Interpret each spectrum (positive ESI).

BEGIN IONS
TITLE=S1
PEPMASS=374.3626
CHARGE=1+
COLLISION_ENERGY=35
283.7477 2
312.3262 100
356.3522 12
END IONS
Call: Composition C22H48NO3+; not identified further. Eluted at 1.0 min.
Peaks:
312.3262: C20H42NO+ (C2H6O2 lost)
356.3522: C22H46NO2+ (H2O lost)

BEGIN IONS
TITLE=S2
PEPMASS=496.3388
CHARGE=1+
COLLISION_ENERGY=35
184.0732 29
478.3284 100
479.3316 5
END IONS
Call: Composition C24H51NO7P+; not identified further. Eluted at 1.0 min.
Peaks:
184.0732: C5H15NO4P+
478.3284: C24H49NO6P+ (H2O lost)

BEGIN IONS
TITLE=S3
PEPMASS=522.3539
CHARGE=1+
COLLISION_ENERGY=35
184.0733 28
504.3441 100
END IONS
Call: Composition C26H53NO7P+; not identified further. Eluted at 1.0 min.
Peaks:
184.0733: C5H15NO4P+
504.3441: C26H51NO6P+ (H2O lost)

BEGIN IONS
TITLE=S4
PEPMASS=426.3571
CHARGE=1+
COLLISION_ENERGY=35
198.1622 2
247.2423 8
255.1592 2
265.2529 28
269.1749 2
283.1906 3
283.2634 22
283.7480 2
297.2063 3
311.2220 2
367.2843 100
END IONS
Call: Composition C25H48NO4+; not identified further. Eluted at 1.1 min.
Peaks:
247.2423: C18H31+ (C7H17NO4 lost)
265.2529: C18H33O+ (C7H15NO3 lost)
283.2634: C18H35O2+ (C7H13NO2 lost)
367.2843: C22H39O4+ (C3H9N lost)

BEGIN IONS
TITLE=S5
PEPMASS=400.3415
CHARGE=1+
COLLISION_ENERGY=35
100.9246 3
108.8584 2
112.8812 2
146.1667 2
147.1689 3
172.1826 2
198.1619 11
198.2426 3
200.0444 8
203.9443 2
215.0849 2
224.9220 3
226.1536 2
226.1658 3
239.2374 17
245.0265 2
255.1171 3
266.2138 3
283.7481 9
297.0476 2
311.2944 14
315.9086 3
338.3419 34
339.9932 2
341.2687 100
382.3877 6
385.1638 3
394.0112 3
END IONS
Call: Composition C23H46NO4+; not identified further. Eluted at 1.1 min.
Peaks:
239.2374: C16H31O+ (C7H15NO3 lost)
311.2944: C20H39O2+ (C3H7NO2 lost)
338.3419: C22H44NO+ (CH2O3 lost)
341.2687: C20H37O4+ (C3H9N lost)

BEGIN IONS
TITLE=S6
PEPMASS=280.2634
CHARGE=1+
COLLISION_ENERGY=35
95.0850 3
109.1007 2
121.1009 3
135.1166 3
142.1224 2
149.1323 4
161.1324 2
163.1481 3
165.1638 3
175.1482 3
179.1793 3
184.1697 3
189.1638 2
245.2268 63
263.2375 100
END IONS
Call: Composition C18H34NO+; not identified further. Eluted at 1.2 min.
Peaks:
245.2268: C18H29+ (H2O + NH3 lost)
263.2375: C18H31O+ (NH3 lost)

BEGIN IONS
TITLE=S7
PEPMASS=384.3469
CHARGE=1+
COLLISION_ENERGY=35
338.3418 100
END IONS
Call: Composition C23H46NO3+; not identified further. Eluted at 1.2 min.
Peaks:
338.3418: C22H44NO+ (CH2O2 lost)

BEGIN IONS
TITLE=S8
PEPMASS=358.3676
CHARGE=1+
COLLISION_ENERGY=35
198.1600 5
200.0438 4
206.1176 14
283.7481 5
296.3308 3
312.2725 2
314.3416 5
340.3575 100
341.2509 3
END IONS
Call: Composition C22H48NO2+; not identified further. Eluted at 1.2 min.
Peaks:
314.3416: C20H44NO+ (C2H4O lost)
340.3575: C22H46NO+ (H2O lost)

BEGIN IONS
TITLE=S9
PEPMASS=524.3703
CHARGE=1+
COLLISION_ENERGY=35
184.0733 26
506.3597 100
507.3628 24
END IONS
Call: Composition C26H55NO7P+; not identified further. Class: Glycerophospholipids. Eluted at 1.2 min.
Peaks:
184.0733: C5H15NO4P+
506.3597: C26H53NO6P+ (H2O lost)

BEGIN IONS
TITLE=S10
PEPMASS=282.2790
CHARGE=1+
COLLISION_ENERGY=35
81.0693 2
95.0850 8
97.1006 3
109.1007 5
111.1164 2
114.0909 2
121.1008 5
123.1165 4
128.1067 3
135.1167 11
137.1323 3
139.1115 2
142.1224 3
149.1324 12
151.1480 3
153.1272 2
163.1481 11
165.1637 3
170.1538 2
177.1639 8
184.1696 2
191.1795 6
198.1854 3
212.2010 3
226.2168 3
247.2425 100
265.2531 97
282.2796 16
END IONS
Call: Composition C18H36NO+; not identified further. May be an in-source fragment. Eluted at 1.3 min.
Peaks:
95.0850: C7H11+ (C11H25NO lost)
109.1007: C8H13+ (C10H23NO lost)
121.1008: C9H13+ (C9H23NO lost)
123.1165: C9H15+ (C9H21NO lost)
135.1167: C10H15+ (C8H21NO lost)
149.1324: C11H17+ (C7H19NO lost)
247.2425: C18H31+ (H2O + NH3 lost)
265.2531: C18H33O+ (NH3 lost)
282.2796: precursor

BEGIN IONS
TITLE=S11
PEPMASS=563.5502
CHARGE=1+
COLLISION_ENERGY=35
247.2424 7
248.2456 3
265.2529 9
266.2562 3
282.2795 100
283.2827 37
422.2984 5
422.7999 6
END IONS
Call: Composition C36H71N2O2+; not identified further. Eluted at 1.3 min.
Peaks:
247.2424: C18H31+
265.2529: C18H33O+
282.2795: C18H36NO+

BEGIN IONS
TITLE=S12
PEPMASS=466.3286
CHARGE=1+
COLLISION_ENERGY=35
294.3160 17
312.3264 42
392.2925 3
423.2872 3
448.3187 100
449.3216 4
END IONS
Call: Likely formula C23H48NO6P ([M+H]+, ion C23H49NO6P+). Eluted at 1.5 min.
Peaks:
294.3160: C20H40N+ (C3H9O6P lost)
312.3264: C20H42NO+ (C3H7O5P lost)
448.3187: C23H47NO5P+ (H2O lost)

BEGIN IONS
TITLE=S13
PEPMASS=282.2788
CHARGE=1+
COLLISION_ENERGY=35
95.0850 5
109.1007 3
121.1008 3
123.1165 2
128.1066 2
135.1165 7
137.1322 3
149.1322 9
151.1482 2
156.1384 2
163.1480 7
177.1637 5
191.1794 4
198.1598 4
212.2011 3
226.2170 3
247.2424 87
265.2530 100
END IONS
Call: Composition C18H36NO+; not identified further. Eluted at 1.7 min.
Peaks:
95.0850: C7H11+ (C11H25NO lost)
135.1165: C10H15+ (C8H21NO lost)
149.1322: C11H17+ (C7H19NO lost)
247.2424: C18H31+ (H2O + NH3 lost)
265.2530: C18H33O+ (NH3 lost)

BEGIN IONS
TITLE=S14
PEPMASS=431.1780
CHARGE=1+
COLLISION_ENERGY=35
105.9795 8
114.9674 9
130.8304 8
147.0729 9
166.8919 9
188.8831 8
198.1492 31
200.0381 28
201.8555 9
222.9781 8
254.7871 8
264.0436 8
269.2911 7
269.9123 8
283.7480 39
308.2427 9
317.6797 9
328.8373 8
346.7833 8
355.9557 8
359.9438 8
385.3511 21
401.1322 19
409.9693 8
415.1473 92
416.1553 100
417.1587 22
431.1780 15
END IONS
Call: Not annotated. Eluted at 2.3 min.

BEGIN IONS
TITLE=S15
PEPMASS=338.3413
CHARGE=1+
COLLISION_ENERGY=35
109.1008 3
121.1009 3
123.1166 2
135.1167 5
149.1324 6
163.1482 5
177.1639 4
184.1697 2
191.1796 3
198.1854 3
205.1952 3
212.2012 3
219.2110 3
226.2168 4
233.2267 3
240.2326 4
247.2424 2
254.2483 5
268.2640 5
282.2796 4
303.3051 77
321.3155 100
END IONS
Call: [M+H]+ of C22H43NO. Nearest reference: FA 22:1 amide; the fit is partial. Eluted at 3.0 min.
Peaks:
109.1008: C8H13+
121.1009: C9H13+
123.1166: C9H15+
135.1167: C10H15+
149.1324: C11H17+ (C11H27NO lost)
163.1482: C12H19+ (C10H25NO lost)
177.1639: C13H21+ (C9H23NO lost)
184.1697: C11H22NO+ (C11H22 lost)
198.1854: C12H24NO+ (C10H20 lost)
212.2012: C13H26NO+ (C9H18 lost)
226.2168: C14H28NO+ (C8H16 lost)
240.2326: C15H30NO+ (C7H14 lost)
254.2483: C16H32NO+ (C6H12 lost)
268.2640: C17H34NO+ (C5H10 lost)
282.2796: C18H36NO+ (C4H8 lost)
303.3051: C22H39+ (H2O + NH3 lost)
321.3155: C22H41O+ (NH3 lost)

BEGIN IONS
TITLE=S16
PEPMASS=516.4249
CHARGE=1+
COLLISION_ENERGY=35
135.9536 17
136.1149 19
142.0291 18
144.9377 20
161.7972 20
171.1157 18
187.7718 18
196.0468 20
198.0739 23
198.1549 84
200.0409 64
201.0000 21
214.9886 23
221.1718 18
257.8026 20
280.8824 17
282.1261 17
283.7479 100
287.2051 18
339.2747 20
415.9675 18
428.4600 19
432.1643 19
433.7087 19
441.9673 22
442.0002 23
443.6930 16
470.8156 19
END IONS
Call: Unknown. Eluted at 3.4 min.

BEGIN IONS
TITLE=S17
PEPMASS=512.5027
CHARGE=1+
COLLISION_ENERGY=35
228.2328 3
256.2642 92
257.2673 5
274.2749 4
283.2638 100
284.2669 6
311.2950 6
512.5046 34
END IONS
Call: Composition C32H66NO3+; not identified further. Class: Fatty Acyls. Eluted at 4.4 min.
Peaks:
256.2642: C16H34NO+
283.2638: C18H35O2+
311.2950: C20H39O2+
512.5046: precursor

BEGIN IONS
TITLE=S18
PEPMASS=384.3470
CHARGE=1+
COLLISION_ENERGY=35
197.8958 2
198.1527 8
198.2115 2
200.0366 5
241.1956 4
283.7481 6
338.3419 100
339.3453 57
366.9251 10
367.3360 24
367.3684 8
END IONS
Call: Composition C23H46NO3+; not identified further. Eluted at 4.7 min.
Peaks:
338.3419: C22H44NO+ (CH2O2 lost)

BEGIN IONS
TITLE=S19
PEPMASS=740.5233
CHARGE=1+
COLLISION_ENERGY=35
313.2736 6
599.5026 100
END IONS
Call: Composition C41H75NO8P+; not identified further. Class: Glycerophospholipids. Eluted at 7.2 min.
Peaks:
313.2736: C19H37O3+
599.5026: C39H67O4+ (C2H8NO4P lost)

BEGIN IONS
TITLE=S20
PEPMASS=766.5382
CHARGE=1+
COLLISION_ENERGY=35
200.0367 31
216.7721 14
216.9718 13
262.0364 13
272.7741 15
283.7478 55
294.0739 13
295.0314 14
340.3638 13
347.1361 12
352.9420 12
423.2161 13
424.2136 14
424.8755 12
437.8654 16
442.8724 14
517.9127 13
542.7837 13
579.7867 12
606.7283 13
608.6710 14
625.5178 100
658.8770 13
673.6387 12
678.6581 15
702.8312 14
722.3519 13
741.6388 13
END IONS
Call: [M+H]+ of PE 38:5, C43H76NO8P (rule-based lipid annotation). Eluted at 7.3 min.
Peaks:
294.0739: C10H17NO7P+
423.2161: C22H34NO5P+•
625.5178: C41H69O4+ (C2H8NO4P lost)

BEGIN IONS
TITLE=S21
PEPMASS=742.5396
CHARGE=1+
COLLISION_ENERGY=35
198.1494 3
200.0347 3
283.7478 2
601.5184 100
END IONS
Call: Level 3: PE 36:3 | C41H76NO8P | [M+H]+. Eluted at 7.7 min.
Peaks:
601.5184: C39H69O4+ (C2H8NO4P lost)

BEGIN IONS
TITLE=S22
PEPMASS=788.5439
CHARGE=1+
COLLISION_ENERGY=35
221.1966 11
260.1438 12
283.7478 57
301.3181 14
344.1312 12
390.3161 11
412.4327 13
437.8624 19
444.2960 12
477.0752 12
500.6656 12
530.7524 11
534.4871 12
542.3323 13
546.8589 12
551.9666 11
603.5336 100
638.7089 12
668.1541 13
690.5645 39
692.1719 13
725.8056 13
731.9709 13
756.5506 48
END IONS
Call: Level 3: PS 36:2 | C42H78NO10P | [M+H]+. Sum composition; the individual chains are not resolved. Eluted at 8.5 min.
Peaks:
260.1438: C19H18N+
390.3161: C28H40N+
444.2960: C23H42NO7+
534.4871: C34H64NO3+
603.5336: C39H71O4+ (C3H8NO6P lost)
690.5645: C42H76NO6+ (H3PO4 lost)

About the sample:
Instrument: Thermo LTQ XL
This injection: method: reversed phase C18 UPLC, LTQ XL; run type: pooled QC; chromatography: Reversed phase; ACQUITY UPLC BEH C18 (50 x 2.1mm,1.7um); material: Lung
Study: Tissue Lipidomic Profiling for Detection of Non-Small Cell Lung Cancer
